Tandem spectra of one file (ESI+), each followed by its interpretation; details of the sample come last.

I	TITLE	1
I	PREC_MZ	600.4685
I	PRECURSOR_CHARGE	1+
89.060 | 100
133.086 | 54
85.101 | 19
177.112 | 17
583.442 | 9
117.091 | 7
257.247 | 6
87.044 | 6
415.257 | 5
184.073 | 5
Likely formula C30H62O10 ([M+NH4]+, ion C30H66NO10+). Class: Organooxygen compounds. tR 5.7 min.
Possible structures for C30H62O10 [M+NH4]+ (probability): CCCCCCCCCCOCC(C)OCC(C)OCCOCCOCCOCCOCCOCCOCCO (0.51); Polidocanol, CCCCCCCCCCCCOCCOCCOCCOCCOCCOCCOCCOCCOCCO (0.03); not listed (0.46)

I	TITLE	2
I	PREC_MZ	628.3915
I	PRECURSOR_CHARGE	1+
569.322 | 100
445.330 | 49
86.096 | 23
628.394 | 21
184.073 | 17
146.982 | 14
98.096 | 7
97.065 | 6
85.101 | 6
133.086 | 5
Fragment formulas: 569.322 C28H51NaO8P+, 146.982 C2H5NaO4P+, 98.096 C6H12N+, 86.096 C5H12N+. Likely formula C31H60NO8P ([M+Na]+, ion C31H60NNaO8P+). tR 5.8 min.

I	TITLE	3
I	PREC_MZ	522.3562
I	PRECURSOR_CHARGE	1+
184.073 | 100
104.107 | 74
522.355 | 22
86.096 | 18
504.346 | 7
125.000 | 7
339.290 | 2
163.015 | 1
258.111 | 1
Fragment formulas: 504.346 C26H51NO6P+, 104.107 C5H14NO+, 86.096 C5H12N+. [M+H]+ of LPC 18:1, C26H52NO7P (rule-based lipid annotation). The chain is known only by its carbons and double bonds. tR 5.0 min.

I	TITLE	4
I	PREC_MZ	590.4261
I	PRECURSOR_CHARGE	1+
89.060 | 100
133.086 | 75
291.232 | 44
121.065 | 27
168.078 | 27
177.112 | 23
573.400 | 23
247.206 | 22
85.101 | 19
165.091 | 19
Peaks explained: 291.232 C19H31O2+, 121.065 C8H9O+. Composition C31H60NO9+; not identified further. Class: Phenol ethers. tR 5.6 min.

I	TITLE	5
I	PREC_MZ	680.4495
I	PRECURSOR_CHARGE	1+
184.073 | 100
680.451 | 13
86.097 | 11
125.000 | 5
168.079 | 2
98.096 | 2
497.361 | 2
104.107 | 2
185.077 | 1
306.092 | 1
Main product ions: 125.000 C2H6O4P+, 86.097 C5H12N+. Composition C34H67NO10P+; not identified further. tR 6.0 min.

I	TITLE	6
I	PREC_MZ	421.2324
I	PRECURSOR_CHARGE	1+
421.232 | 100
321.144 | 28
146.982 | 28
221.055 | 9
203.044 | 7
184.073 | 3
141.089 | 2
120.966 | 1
Fragment formulas: 321.144 C12H27NaO6P+, 221.055 C6H15NaO5P+, 146.982 C2H5NaO4P+. Likely formula C18H39O7P ([M+Na]+, ion C18H39NaO7P+). Class: Organic phosphoric acids and derivatives. tR 5.2 min.
Possible structures for C18H39O7P [M+Na]+ (probability): Tri(butoxyethyl)phosphate, CCCCOCCOP(=O)(OCCOCCCC)OCCOCCCC (0.17); not listed (0.83)

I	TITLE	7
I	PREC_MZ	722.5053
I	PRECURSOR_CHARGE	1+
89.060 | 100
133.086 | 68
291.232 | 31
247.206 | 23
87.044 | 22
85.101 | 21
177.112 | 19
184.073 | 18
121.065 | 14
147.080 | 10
Peaks explained: 133.086 C6H13O3+, 89.060 C4H9O2+. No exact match. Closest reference: Nonoxynol-9, CCCCCCCCCc1ccc(OCCOCCOCCOCCOCCOCCOCCOCCOCCO)cc1 ([M+NH4]+ 634.4525), shifted by +88.0524 (+C4H8O2). Likely C37H68O12, observed as [M+NH4]+. The formula is firmer than the structure. tR 5.4 min.

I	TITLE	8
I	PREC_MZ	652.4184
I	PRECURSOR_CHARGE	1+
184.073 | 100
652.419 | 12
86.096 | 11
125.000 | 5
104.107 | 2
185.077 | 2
Assigned ions: 125.000 C2H6O4P+, 86.096 C5H12N+. Composition C32H63NO10P+; not identified further. Class: Glycerophospholipids. tR 5.2 min.

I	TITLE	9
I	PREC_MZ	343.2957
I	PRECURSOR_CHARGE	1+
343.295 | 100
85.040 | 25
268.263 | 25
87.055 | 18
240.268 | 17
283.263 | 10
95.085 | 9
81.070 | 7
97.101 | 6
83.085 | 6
Main product ions: 283.263 C18H35O2+, 268.263 C17H34NO+, 240.268 C16H34N+, 95.085 C7H11+, 87.055 C3H7N2O+, 85.040 C3H5N2O+. Composition C19H39N2O3+; not identified further. tR 5.0 min.

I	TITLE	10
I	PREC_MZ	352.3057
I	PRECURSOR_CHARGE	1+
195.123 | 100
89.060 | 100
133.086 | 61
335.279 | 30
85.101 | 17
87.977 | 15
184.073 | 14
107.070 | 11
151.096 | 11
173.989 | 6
Assigned ions: 335.279 C18H39O5+, 195.123 C8H19O5+, 85.101 C6H13+. Likely formula C18H38O5 ([M+NH4]+, ion C18H42NO5+). tR 5.0 min.
Possible structures for C18H38O5 [M+NH4]+ (probability): 2-[2-[2-(2-decoxyethoxy)ethoxy]ethoxy]ethanol, CCCCCCCCCCOCCOCCOCCOCCO (0.37); 2-[2-[2-[2-(8-methylnonoxy)ethoxy]ethoxy]ethoxy]ethanol, CC(C)CCCCCCCOCCOCCOCCOCCO (0.05); not listed (0.58)

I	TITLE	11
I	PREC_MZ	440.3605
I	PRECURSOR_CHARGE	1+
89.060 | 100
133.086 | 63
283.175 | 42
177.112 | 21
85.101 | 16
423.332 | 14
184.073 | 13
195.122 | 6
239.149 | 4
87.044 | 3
Peaks explained: 283.175 C12H27O7+, 133.086 C6H13O3+, 89.060 C4H9O2+. Likely formula C22H46O7 ([M+NH4]+, ion C22H50NO7+). tR 4.9 min.
Possible structures for C22H46O7 [M+NH4]+ (probability): CCCCCCCCCCOCCOCCOCCOCCOCCOCCO (0.45); CC(C)CCCCCCCOCCOCCOCCOCCOCCOCCO (0.06); not listed (0.49)

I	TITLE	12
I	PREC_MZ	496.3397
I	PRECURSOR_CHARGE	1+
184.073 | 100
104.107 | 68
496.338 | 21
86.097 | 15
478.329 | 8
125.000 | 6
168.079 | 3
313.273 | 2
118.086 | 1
Fragment formulas: 478.329 C24H49NO6P+, 104.107 C5H14NO+, 86.097 C5H12N+. Fragments are those of a lysophosphatidylcholine. Mass fits LPC 16:0, C24H50NO7P, as [M+H]+. The spectrum gives chain length, not branching or attachment site. tR 4.9 min.

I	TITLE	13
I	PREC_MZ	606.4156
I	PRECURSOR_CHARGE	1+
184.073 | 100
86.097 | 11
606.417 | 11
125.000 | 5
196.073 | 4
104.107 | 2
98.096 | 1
Assigned ions: 196.073 C6H15NO4P+, 125.000 C2H6O4P+, 86.097 C5H12N+. Likely formula C31H60NO8P ([M+H]+, ion C31H61NO8P+). tR 5.7 min.

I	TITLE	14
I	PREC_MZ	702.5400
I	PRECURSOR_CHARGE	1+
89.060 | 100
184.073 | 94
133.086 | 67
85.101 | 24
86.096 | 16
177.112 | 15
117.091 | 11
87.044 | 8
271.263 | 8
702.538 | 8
Fragments: 117.091 C6H13O2+, 87.044 C4H7O2+, 86.096 C5H12N+, 85.101 C6H13+. The ion is best explained as C39H77NO7P+. tR 5.8 min.

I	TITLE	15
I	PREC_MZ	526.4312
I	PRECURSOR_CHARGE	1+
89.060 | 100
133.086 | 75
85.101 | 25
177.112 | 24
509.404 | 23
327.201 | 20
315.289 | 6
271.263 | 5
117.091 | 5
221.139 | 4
Fragment formulas: 509.404 C27H57O8+, 327.201 C14H31O8+, 85.101 C6H13+. Likely formula C27H56O8 ([M+NH4]+, ion C27H60NO8+). tR 5.9 min.
Possible structures for C27H56O8 [M+NH4]+ (probability): CCCCCCCCCCCCCOCCOCCOCCOCCOCCOCCOCCO (0.19); CCCCCCCCCCCC(C)OCCOCCOCCOCCOCCOCCOCCO (in silico) (0.10); not listed (0.71)

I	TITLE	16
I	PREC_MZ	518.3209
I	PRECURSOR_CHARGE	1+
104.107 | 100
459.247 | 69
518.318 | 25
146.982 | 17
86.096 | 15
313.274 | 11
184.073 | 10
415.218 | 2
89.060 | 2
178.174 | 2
Neutral losses: C3H9N (trimethylamine) to 459.247. Diagnostic: 104.107 choline. [M+Na]+ of LPC 16:0, C24H50NO7P; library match, given at the level the spectrum supports. The spectrum gives chain length, not branching or attachment site. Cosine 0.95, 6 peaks. tR 4.9 min.

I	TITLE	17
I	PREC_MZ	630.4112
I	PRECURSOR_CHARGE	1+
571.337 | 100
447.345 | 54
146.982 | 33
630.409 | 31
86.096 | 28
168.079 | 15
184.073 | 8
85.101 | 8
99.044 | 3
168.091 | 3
Fragments: 571.337 C28H53NaO8P+, 146.982 C2H5NaO4P+, 86.096 C5H12N+, 85.101 C6H13+. Likely formula C31H62NO8P ([M+Na]+, ion C31H62NNaO8P+). tR 6.2 min.

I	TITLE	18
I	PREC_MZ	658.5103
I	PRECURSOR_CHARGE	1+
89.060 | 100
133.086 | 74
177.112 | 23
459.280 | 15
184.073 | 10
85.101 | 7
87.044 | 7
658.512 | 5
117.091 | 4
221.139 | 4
Peaks explained: 177.112 C8H17O4+, 133.086 C6H13O3+, 89.060 C4H9O2+, 85.101 C6H13+. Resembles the [M+NH4]+ spectrum of Polidocanol (CCCCCCCCCCCCOCCOCCOCCOCCOCCOCCOCCOCCOCCO, m/z 600.4681); the precursor differs by +C3H6O. That gives C33H68O11 ([M+NH4]+). The scaffold is a hypothesis. tR 6.0 min.

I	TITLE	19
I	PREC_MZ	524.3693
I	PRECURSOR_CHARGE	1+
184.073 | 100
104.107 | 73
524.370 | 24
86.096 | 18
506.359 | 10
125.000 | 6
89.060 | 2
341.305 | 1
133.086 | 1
Fragments: 506.359 C26H53NO6P+, 125.000 C2H6O4P+, 104.107 C5H14NO+, 86.096 C5H12N+. LPC 18:0, C26H54NO7P, [M+H]+; lysophosphatidylcholine by its class-specific fragments. tR 5.5 min.

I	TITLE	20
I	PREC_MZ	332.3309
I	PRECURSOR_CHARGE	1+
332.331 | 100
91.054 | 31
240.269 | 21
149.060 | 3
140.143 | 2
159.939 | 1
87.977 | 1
Main product ions: 240.269 C16H34N+, 140.143 C9H18N+, 91.054 C7H7+. [M]+ of C23H42N: Benzyl-dimethyl-tetradecylammonium, CCCCCCCCCCCCCC[N+](C)(C)Cc1ccccc1, or an isomer much like it. Class: Benzene and substituted derivatives. tR 5.5 min.
Possible structures for C23H42N [M]+ (probability): Benzyl-dimethyl-tetradecylammonium, CCCCCCCCCCCCCC[N+](C)(C)Cc1ccccc1 (0.98); not listed (0.02)

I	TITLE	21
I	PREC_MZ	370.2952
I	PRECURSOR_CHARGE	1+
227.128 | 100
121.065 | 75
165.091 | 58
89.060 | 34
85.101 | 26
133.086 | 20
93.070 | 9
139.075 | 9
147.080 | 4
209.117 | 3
Main product ions: 227.128 C12H19O4+, 121.065 C8H9O+. Likely formula C21H36O4 ([M+NH4]+, ion C21H40NO4+). tR 5.6 min.
Possible structures for C21H36O4 [M+NH4]+ (probability): CCCCCCC(C)(C)c1ccc(OCCOCCOCCO)cc1 (0.29); not listed (0.71)

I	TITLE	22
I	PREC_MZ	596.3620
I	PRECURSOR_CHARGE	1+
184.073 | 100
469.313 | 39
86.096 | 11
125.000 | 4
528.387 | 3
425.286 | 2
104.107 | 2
Unknown. tR 5.0 min.

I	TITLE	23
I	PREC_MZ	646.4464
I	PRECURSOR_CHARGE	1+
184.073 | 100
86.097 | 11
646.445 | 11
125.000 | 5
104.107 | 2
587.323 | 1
Assigned ions: 125.000 C2H6O4P+, 86.097 C5H12N+. Level 3: PC 26:2 | C34H64NO8P | [M+H]+. tR 6.1 min.

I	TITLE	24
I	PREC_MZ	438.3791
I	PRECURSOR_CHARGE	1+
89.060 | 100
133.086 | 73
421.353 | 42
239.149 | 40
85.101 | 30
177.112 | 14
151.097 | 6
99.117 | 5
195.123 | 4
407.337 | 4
Fragments: 421.353 C23H49O6+, 239.149 C10H23O6+, 195.123 C8H19O5+, 151.097 C6H15O4+, 99.117 C7H15+, 85.101 C6H13+. Likely formula C23H48O6 ([M+NH4]+, ion C23H52NO6+). tR 5.9 min.
Possible structures for C23H48O6 [M+NH4]+ (probability): 2-[2-[2-[2-(2-tridecoxyethoxy)ethoxy]ethoxy]ethoxy]ethanol, CCCCCCCCCCCCCOCCOCCOCCOCCOCCO (0.30); not listed (0.70)

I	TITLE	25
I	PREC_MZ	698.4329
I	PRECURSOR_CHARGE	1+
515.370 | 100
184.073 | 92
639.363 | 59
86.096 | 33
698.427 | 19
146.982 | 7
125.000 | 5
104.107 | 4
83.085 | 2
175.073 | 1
Composition C35H66NNaO9P+; not identified further. Another ion of the same compound would help confirm this. tR 5.7 min.

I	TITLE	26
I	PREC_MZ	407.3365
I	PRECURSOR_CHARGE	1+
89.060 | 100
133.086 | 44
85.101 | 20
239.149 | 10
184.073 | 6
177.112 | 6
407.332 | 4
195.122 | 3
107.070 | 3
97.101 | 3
Assigned ions: 239.149 C10H23O6+, 195.122 C8H19O5+, 85.101 C6H13+. Formula C22H46O6, ion [M+H]+. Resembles Laureth-5 (CCCCCCCCCCCCOCCOCCOCCOCCOCCO) but not peak for peak; possibly an isomer. Chain, branch and double-bond positions are not determined. tR 5.8 min.

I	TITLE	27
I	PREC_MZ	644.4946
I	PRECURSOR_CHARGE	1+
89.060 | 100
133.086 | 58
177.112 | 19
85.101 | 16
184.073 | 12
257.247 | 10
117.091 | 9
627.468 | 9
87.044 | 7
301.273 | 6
Fragments: 177.112 C8H17O4+, 133.086 C6H13O3+, 89.060 C4H9O2+. Level 3: related to the [M+NH4]+ ion of Polidocanol, CCCCCCCCCCCCOCCOCCOCCOCCOCCOCCOCCOCCOCCO, with +C2H4O (+44.0262 Da). Likely C32H66O11, observed as [M+NH4]+. Treat the relationship as a lead only. tR 5.7 min.

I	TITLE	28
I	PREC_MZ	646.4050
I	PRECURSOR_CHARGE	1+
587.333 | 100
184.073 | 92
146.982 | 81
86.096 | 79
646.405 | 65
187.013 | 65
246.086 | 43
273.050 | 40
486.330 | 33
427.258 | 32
Peaks explained: 587.333 C28H53NaO9P+, 273.050 C9H15NaO6P+, 246.086 C8H18NNaO4P+, 187.013 C5H9NaO4P+, 146.982 C2H5NaO4P+, 86.096 C5H12N+. Composition C31H62NNaO9P+; not identified further. tR 5.7 min.

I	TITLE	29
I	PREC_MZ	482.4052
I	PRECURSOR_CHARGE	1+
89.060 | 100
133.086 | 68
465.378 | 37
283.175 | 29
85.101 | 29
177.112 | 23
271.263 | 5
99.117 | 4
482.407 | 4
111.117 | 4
Assigned ions: 465.378 C25H53O7+, 283.175 C12H27O7+. Likely formula C25H52O7 ([M+NH4]+, ion C25H56NO7+). tR 5.8 min.
Possible structures for C25H52O7 [M+NH4]+ (probability): CCCCCCCCCCCCCOCCOCCOCCOCCOCCOCCO (0.30); CC(C)CCCCCCCCCCOCCOCCOCCOCCOCCOCCO (0.09); not listed (0.61)

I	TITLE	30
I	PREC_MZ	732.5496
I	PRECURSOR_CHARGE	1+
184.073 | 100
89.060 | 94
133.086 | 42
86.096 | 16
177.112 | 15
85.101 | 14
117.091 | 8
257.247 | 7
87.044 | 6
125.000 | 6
Peaks explained: 257.247 C16H33O2+, 125.000 C2H6O4P+, 117.091 C6H13O2+, 87.044 C4H7O2+, 86.096 C5H12N+, 85.101 C6H13+. PC 32:1, C40H78NO8P, [M+H]+; phosphatidylcholine by its class-specific fragments. Only the total of carbons and double bonds is known. tR 5.6 min.

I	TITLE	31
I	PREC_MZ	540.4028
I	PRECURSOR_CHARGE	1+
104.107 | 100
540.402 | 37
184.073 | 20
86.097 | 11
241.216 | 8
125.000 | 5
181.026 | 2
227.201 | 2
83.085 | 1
Main product ions: 241.216 C15H29O2+, 125.000 C2H6O4P+, 104.107 C5H14NO+, 86.097 C5H12N+. Composition C27H59NO7P+; not identified further. Class: Glycerophospholipids. tR 5.4 min.

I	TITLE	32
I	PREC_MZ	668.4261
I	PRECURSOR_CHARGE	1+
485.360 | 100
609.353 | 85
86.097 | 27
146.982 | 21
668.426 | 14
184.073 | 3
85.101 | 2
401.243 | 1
Fragment formulas: 609.353 C31H55NaO8P+, 86.097 C5H12N+. Likely formula C34H64NO8P ([M+Na]+, ion C34H64NNaO8P+). tR 6.1 min.

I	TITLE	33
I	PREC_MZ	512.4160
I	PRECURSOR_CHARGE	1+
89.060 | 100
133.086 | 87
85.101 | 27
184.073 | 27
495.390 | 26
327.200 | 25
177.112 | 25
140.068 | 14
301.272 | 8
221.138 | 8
Assigned ions: 495.390 C26H55O8+, 133.086 C6H13O3+, 89.060 C4H9O2+, 85.101 C6H13+. Composition C26H58NO8+; not identified further. tR 5.4 min.

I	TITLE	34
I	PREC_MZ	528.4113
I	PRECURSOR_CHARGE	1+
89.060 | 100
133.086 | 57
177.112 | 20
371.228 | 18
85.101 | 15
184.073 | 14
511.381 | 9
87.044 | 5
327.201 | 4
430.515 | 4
Fragments: 133.086 C6H13O3+, 89.060 C4H9O2+. Likely formula C26H54O9 ([M+NH4]+, ion C26H58NO9+). tR 4.9 min.
Possible structures for C26H54O9 [M+NH4]+ (probability): CCCCCCCCCCOCCOCCOCCOCCOCCOCCOCCOCCO (0.12); CCCCCCC(CCC)OCCOCCOCCOCCOCCOCCOCCOCCO (0.07); CCCCCCCCC(C)OCCOCCOCCOCCOCCOCCOCCOCCO (in silico) (0.04); not listed (0.77)

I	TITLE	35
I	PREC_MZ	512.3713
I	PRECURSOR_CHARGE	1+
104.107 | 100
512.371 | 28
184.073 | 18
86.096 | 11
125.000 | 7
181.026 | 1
Main product ions: 125.000 C2H6O4P+, 104.107 C5H14NO+, 86.096 C5H12N+. Composition C25H55NO7P+; not identified further. Class: Glycerophospholipids. tR 4.8 min.

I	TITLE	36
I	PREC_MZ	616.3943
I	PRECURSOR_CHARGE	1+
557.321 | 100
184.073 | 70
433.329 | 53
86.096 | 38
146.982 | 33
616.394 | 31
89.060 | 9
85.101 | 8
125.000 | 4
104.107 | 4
Assigned ions: 557.321 C27H51NaO8P+, 433.329 C25H46NaO4+, 146.982 C2H5NaO4P+, 86.096 C5H12N+. Likely formula C30H60NO8P ([M+Na]+, ion C30H60NNaO8P+). tR 5.7 min.

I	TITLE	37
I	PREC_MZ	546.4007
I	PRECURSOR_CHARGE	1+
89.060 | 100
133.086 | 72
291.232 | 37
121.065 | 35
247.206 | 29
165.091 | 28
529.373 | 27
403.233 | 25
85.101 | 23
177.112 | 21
Assigned ions: 291.232 C19H31O2+, 247.206 C17H27O+, 165.091 C10H13O2+, 121.065 C8H9O+. Composition C29H56NO8+; not identified further. tR 5.5 min.

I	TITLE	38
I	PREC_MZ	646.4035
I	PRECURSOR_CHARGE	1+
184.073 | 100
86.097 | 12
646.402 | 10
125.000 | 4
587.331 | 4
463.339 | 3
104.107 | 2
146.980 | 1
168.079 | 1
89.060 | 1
No annotation. tR 5.6 min.

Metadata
Species: Tunicata
Instrument: Q Exactive
Preparation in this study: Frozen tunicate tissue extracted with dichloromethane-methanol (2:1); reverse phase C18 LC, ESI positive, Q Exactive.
Sample metadata: material: tunicate tissue; method: C18 reverse phase, ESI positive, Q Exactive; extract: dichloromethane-methanol (2:1); strain: Polysyncraton millepore
Dataset: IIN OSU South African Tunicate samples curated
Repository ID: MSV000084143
